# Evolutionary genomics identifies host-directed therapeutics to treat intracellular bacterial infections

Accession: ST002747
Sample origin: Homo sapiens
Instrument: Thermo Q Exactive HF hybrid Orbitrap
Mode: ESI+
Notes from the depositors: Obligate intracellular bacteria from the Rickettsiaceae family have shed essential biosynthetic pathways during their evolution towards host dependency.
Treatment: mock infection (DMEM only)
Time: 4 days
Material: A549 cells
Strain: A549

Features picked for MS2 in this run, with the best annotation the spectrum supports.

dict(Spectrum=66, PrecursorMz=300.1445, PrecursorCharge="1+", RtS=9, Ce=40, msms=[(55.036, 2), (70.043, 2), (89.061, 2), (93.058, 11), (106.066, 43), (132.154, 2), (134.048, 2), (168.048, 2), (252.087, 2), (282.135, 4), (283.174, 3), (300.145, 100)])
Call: Level 4: C14H21NO6 | [M+H]+.
Peaks:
89.061: C4H9O2+
93.058: C6H7N+•
106.066: C7H8N+ (loss of C7H14O6)
252.087: C12H14NO5+ (loss of C2H8O)
282.135: C14H20NO5+ (loss of H2O)
300.145: C14H22NO6+ precursor

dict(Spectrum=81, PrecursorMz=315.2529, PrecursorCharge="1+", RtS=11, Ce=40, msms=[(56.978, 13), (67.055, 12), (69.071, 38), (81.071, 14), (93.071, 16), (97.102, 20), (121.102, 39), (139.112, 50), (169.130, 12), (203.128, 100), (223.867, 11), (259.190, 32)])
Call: C18H34O4, [M+H]+: Dibutyl sebacate or an isomer (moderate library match). CCCCOC(=O)CCCCCCCCC(=O)OCCCC. Class: Lipids and lipid-like molecules / Fatty Acyls.
Peaks:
67.055: C5H7+
69.071: C5H9+
81.071: C6H9+
93.071: C7H9+
97.102: C7H13+
121.102: C9H13+ (loss of C9H22O4)
139.112: C9H15O+ (loss of C9H20O3)
203.128: C10H19O4+ (loss of C8H16)

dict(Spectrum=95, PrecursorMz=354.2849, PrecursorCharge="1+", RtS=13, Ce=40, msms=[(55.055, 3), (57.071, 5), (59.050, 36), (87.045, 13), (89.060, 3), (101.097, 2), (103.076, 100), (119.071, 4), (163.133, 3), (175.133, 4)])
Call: Ion C17H40NO6+, likely [M+NH4]+ of C17H36O6; structure open. Class: Organooxygen compounds.
Structure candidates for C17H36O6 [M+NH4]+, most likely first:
0.38 CCCCOCCOCCOCOCCOCCOCCCC
0.62 something else
Peaks:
57.071: C4H9+
59.050: C3H7O+
87.045: C4H7O2+
103.076: C5H11O2+

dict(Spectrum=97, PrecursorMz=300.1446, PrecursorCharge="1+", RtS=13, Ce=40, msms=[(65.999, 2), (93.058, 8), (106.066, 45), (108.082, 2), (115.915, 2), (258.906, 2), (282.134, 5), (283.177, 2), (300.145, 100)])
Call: C14H22NO6+ fits the precursor and fragments; [M+H]+ of C14H21NO6. Structure not assigned.
Peaks:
93.058: C6H7N+•
106.066: C7H8N+ (loss of C7H14O6)
282.134: C14H20NO5+ (loss of H2O)
300.145: C14H22NO6+ precursor

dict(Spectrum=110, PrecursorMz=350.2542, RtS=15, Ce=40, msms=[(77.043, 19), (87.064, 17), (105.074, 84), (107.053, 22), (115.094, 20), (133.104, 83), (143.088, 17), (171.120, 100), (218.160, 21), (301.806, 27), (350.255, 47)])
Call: Unknown.

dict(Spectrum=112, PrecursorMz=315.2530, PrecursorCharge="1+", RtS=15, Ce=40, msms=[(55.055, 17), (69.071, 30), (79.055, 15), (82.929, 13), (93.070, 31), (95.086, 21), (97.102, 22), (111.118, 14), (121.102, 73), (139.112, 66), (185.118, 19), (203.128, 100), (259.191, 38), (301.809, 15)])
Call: Dibutyl sebacate, C18H34O4, [M+H]+, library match (level 2). SMILES CCCCOC(=O)CCCCCCCCC(=O)OCCCC.
Peaks:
55.055: C4H7+
69.071: C5H9+
79.055: C6H7+
93.070: C7H9+
95.086: C7H11+
97.102: C7H13+
111.118: C8H15+
121.102: C9H13+ (loss of C9H22O4)
139.112: C9H15O+ (loss of C9H20O3)
185.118: C10H17O3+ (loss of C8H18O)
203.128: C10H19O4+ (loss of C8H16)
259.191: C14H27O4+ (piece *OC(=O)CCCCCCCCC(=O)OCCCC)

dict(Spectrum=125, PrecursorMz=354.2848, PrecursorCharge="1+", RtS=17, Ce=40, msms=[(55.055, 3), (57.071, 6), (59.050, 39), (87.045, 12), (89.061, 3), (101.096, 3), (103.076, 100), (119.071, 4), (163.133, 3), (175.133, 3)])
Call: Ion C17H40NO6+, likely [M+NH4]+ of C17H36O6; structure open. Class: Organooxygen compounds.
Structure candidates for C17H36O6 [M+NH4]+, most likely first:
0.38 CCCCOCCOCCOCOCCOCCOCCCC
0.62 something else
Peaks:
57.071: C4H9+
59.050: C3H7O+
87.045: C4H7O2+
103.076: C5H11O2+

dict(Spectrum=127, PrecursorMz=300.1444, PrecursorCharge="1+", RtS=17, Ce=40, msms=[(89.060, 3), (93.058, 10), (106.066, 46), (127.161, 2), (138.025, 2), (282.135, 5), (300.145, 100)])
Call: Formula only (level 4): C14H21NO6, [M+H]+.
Peaks:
89.060: C4H9O2+
93.058: C6H7N+•
106.066: C7H8N+ (loss of C7H14O6)
282.135: C14H20NO5+ (loss of H2O)
300.145: C14H22NO6+ precursor

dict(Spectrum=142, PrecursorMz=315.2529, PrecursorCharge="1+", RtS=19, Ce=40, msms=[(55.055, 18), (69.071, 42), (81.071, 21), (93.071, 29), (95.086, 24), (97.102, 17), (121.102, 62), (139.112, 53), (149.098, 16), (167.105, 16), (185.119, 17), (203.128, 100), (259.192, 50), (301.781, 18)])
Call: [M+H]+ of Dibutyl sebacate (C18H34O4); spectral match. CCCCOC(=O)CCCCCCCCC(=O)OCCCC. Belongs to Fatty Acyls.
Peaks:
55.055: C4H7+
69.071: C5H9+
81.071: C6H9+
93.071: C7H9+
95.086: C7H11+
97.102: C7H13+
121.102: C9H13+ (loss of C9H22O4)
139.112: C9H15O+ (loss of C9H20O3)
149.098: C10H13O+ (loss of C8H22O3)
185.119: C10H17O3+ (loss of C8H18O)
259.192: C14H27O4+ (piece *OC(=O)CCCCCCCCC(=O)OCCCC)

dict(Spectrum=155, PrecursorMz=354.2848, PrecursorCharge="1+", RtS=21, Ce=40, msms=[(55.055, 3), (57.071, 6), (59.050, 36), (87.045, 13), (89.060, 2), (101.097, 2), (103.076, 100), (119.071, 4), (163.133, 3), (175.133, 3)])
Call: Ion C17H40NO6+, likely [M+NH4]+ of C17H36O6; structure open. Class: Organooxygen compounds.
Structure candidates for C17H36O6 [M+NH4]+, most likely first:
0.38 CCCCOCCOCCOCOCCOCCOCCCC
0.62 something else
Peaks:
57.071: C4H9+
59.050: C3H7O+
87.045: C4H7O2+
103.076: C5H11O2+

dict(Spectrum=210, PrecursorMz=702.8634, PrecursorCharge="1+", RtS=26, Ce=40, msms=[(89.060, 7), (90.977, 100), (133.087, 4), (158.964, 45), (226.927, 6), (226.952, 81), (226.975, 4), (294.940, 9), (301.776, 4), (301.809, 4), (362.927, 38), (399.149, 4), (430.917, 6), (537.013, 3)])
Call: Not annotated.

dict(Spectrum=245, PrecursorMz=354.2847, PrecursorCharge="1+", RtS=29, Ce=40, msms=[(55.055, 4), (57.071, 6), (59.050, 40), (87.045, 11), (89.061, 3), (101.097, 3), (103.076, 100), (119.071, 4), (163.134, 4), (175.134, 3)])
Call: Ion C17H40NO6+, likely [M+NH4]+ of C17H36O6; structure open. Class: Organooxygen compounds.
Structure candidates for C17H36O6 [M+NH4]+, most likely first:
0.38 CCCCOCCOCCOCOCCOCCOCCCC
0.62 something else
Peaks:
57.071: C4H9+
59.050: C3H7O+
87.045: C4H7O2+
103.076: C5H11O2+

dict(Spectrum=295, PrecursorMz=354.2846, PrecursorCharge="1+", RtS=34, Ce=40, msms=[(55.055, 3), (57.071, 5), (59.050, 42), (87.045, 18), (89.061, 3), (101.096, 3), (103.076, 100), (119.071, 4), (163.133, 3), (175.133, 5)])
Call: Ion C17H40NO6+, likely [M+NH4]+ of C17H36O6; structure open.
Structure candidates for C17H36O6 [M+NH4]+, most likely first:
0.38 CCCCOCCOCCOCOCCOCCOCCCC
0.62 something else
Peaks:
57.071: C4H9+
59.050: C3H7O+
87.045: C4H7O2+
103.076: C5H11O2+
175.133: C9H19O3+ (loss of C8H21NO3)

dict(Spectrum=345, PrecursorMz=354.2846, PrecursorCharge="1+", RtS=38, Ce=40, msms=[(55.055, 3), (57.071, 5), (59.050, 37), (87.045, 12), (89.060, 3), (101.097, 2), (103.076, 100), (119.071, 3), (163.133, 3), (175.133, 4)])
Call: Ion C17H40NO6+, likely [M+NH4]+ of C17H36O6; structure open.
Structure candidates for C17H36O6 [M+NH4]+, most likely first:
0.38 CCCCOCCOCCOCOCCOCCOCCCC
0.62 something else
Peaks:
57.071: C4H9+
59.050: C3H7O+
87.045: C4H7O2+
103.076: C5H11O2+

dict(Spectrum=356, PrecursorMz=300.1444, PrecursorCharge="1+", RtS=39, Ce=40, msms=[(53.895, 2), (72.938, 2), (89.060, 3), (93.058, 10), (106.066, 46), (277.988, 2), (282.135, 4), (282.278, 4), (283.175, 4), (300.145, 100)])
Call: Ion C14H22NO6+; neutral C14H21NO6, RDBE 5; structure open.
Peaks:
89.060: C4H9O2+
93.058: C6H7N+•
106.066: C7H8N+ (loss of C7H14O6)
282.135: C14H20NO5+ (loss of H2O)
300.145: C14H22NO6+ precursor

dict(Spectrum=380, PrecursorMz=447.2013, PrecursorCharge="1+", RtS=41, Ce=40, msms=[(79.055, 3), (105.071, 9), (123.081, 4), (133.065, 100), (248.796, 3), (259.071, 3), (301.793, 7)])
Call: Ion C24H31O8+, likely [M+H]+ of C24H30O8; structure open. Class: Benzene and substituted derivatives.
Peaks:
105.071: C8H9+
123.081: C8H11O+
133.065: C9H9O+

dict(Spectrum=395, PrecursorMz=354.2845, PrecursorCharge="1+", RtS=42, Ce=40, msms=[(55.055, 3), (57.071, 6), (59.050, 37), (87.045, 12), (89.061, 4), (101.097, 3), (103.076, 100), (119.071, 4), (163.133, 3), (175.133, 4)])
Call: Ion C17H40NO6+, likely [M+NH4]+ of C17H36O6; structure open. Class: Organooxygen compounds.
Structure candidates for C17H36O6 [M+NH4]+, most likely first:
0.38 CCCCOCCOCCOCOCCOCCOCCCC
0.62 something else
Peaks:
57.071: C4H9+
59.050: C3H7O+
87.045: C4H7O2+
103.076: C5H11O2+
119.071: C5H11O3+

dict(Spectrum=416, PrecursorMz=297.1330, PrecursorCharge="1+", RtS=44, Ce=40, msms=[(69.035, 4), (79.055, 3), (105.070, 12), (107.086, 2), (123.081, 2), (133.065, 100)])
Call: The ion is C15H21O6+.
Peaks:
105.070: C8H9+ (loss of C7H12O6)
133.065: C9H9O+ (loss of C6H12O5)

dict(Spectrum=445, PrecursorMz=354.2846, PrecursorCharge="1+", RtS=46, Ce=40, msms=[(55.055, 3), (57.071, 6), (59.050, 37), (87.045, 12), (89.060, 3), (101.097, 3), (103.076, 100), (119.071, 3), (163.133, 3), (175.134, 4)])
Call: Ion C17H40NO6+, likely [M+NH4]+ of C17H36O6; structure open. Class: Organooxygen compounds.
Structure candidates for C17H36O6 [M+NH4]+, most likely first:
0.38 CCCCOCCOCCOCOCCOCCOCCCC
0.62 something else
Peaks:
57.071: C4H9+
59.050: C3H7O+
87.045: C4H7O2+
103.076: C5H11O2+

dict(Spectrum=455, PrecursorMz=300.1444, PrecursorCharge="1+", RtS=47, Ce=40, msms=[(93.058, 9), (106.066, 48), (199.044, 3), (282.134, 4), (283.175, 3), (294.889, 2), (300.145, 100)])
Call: C14H22NO6+ fits the precursor and fragments; [M+H]+ of C14H21NO6. Structure not assigned.
Peaks:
93.058: C6H7N+•
106.066: C7H8N+ (loss of C7H14O6)
282.134: C14H20NO5+ (loss of H2O)
300.145: C14H22NO6+ precursor

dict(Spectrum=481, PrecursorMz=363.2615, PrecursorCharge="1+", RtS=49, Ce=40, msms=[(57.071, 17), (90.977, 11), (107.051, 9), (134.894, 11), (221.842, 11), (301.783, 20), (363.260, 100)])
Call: Unknown.

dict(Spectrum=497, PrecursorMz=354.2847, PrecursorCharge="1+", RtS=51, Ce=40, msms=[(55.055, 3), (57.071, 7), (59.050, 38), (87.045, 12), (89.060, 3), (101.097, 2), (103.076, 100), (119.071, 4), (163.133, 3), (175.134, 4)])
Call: Ion C17H40NO6+, likely [M+NH4]+ of C17H36O6; structure open. Class: Organooxygen compounds.
Structure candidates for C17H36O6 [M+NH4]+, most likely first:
0.38 CCCCOCCOCCOCOCCOCCOCCCC
0.62 something else
Peaks:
57.071: C4H9+
59.050: C3H7O+
87.045: C4H7O2+
103.076: C5H11O2+

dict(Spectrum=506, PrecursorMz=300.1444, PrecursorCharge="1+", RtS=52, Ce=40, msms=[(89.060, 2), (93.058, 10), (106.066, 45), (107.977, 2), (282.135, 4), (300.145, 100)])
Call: Formula only (level 4): C14H21NO6, [M+H]+.
Peaks:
89.060: C4H9O2+
93.058: C6H7N+•
106.066: C7H8N+ (loss of C7H14O6)
282.135: C14H20NO5+ (loss of H2O)
300.145: C14H22NO6+ precursor

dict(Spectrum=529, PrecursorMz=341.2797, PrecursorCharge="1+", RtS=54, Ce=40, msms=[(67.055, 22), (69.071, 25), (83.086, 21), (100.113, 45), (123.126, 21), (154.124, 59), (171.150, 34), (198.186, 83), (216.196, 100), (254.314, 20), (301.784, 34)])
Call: Ion C19H37N2O3+, likely [M+H]+ of C19H36N2O3; structure open. Class: Fatty Acyls.
Structure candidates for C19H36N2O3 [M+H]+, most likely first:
0.30 CUDA (internal standard), O=C(O)CCCCCCCCCCCNC(=O)NC1CCCCC1
0.70 something else
Peaks:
67.055: C5H7+
69.071: C5H9+
83.086: C6H11+
100.113: C6H14N+
154.124: C9H16NO+ (loss of C10H21NO2)
171.150: C9H19N2O+ (loss of C10H18O2)
198.186: C12H24NO+ (loss of C7H13NO2)
216.196: C12H26NO2+ (loss of C7H11NO)

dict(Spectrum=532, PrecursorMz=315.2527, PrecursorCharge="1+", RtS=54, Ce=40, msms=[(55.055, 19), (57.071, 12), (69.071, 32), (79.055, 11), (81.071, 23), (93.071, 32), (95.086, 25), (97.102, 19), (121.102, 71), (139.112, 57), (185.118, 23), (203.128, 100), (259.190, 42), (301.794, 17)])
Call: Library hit: Dibutyl sebacate; C18H34O4; [M+H]+; CCCCOC(=O)CCCCCCCCC(=O)OCCCC. (Lipids and lipid-like molecules > Fatty Acyls).
Peaks:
55.055: C4H7+
57.071: C4H9+ (piece *CCCC)
69.071: C5H9+
79.055: C6H7+
81.071: C6H9+
93.071: C7H9+
95.086: C7H11+
97.102: C7H13+
121.102: C9H13+ (loss of C9H22O4)
139.112: C9H15O+ (loss of C9H20O3)
185.118: C10H17O3+ (loss of C8H18O)
203.128: C10H19O4+ (loss of C8H16)

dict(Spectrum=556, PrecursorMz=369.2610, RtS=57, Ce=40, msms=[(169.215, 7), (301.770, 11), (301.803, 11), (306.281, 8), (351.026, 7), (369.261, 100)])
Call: Not annotated.

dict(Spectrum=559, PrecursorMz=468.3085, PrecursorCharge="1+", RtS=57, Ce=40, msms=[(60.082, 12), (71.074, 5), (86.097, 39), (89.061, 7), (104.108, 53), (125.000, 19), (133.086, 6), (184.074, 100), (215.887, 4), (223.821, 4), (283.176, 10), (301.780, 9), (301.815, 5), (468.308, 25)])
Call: [M+H]+ of LPC 14:0, C22H46NO7P (rule-based lipid annotation). The spectrum gives chain length, not branching or attachment site.
Peaks:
60.082: C3H10N+
86.097: C5H12N+
89.061: C4H9O2+
104.108: C5H14NO+
125.000: C2H6O4P+
133.086: C6H13O3+
184.074: C5H15NO4P+
468.308: C22H47NO7P+ precursor

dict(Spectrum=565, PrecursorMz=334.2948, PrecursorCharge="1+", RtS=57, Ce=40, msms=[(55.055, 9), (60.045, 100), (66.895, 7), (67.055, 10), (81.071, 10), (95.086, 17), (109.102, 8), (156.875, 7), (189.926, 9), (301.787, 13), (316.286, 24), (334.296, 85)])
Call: Ion C18H40NO4+, likely [M+H]+ of C18H39NO4; structure open.
Peaks:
55.055: C4H7+
60.045: C2H6NO+
67.055: C5H7+
81.071: C6H9+
95.086: C7H11+
109.102: C8H13+
316.286: C18H38NO3+ (loss of H2O)
334.296: C18H40NO4+ precursor

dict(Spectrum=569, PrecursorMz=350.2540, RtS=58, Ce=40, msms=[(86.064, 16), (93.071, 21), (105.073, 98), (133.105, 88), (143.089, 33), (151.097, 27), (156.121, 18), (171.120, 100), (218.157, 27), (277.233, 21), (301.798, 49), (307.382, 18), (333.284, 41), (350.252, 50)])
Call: Unassigned.

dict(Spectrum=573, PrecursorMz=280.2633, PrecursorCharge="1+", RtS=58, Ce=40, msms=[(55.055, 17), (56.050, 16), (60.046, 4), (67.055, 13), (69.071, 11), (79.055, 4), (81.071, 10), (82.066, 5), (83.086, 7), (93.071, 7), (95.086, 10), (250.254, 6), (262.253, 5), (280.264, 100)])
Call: The ion is C18H34NO+.
Peaks:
55.055: C4H7+
56.050: C3H6N+
60.046: C2H6NO+
67.055: C5H7+
69.071: C5H9+
79.055: C6H7+
81.071: C6H9+ (loss of C12H25NO)
82.066: C5H8N+ (loss of C13H26O)
83.086: C6H11+ (loss of C12H23NO)
93.071: C7H9+ (loss of C11H25NO)
95.086: C7H11+ (loss of C11H23NO)
250.254: C17H32N+ (loss of CH2O)
280.264: C18H34NO+ precursor

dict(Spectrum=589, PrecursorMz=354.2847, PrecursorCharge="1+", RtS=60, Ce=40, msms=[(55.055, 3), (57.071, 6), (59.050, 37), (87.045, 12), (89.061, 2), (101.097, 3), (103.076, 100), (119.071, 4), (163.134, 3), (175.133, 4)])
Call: Ion C17H40NO6+, likely [M+NH4]+ of C17H36O6; structure open. Class: Organooxygen compounds.
Structure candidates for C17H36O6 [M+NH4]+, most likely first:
0.38 CCCCOCCOCCOCOCCOCCOCCCC
0.62 something else
Peaks:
57.071: C4H9+
59.050: C3H7O+
87.045: C4H7O2+
103.076: C5H11O2+
175.133: C9H19O3+ (loss of C8H21NO3)

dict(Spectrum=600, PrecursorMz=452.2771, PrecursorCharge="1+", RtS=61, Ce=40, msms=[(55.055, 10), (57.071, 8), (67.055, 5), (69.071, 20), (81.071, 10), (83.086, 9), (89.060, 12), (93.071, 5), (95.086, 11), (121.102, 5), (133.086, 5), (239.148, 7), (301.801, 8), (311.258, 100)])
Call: Fragments are those of a lysophosphatidylethanolamine. Mass fits LPE 16:1, C21H42NO7P, as [M+H]+. The chain is known only by its carbons and double bonds.
Peaks:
55.055: C4H7+
57.071: C4H9+
67.055: C5H7+
69.071: C5H9+
81.071: C6H9+
83.086: C6H11+
89.060: C4H9O2+
93.071: C7H9+
95.086: C7H11+
121.102: C9H13+
133.086: C6H13O3+

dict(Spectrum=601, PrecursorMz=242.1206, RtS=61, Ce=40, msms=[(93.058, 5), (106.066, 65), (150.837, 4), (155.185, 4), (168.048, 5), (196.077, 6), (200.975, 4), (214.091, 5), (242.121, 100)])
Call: Unknown.
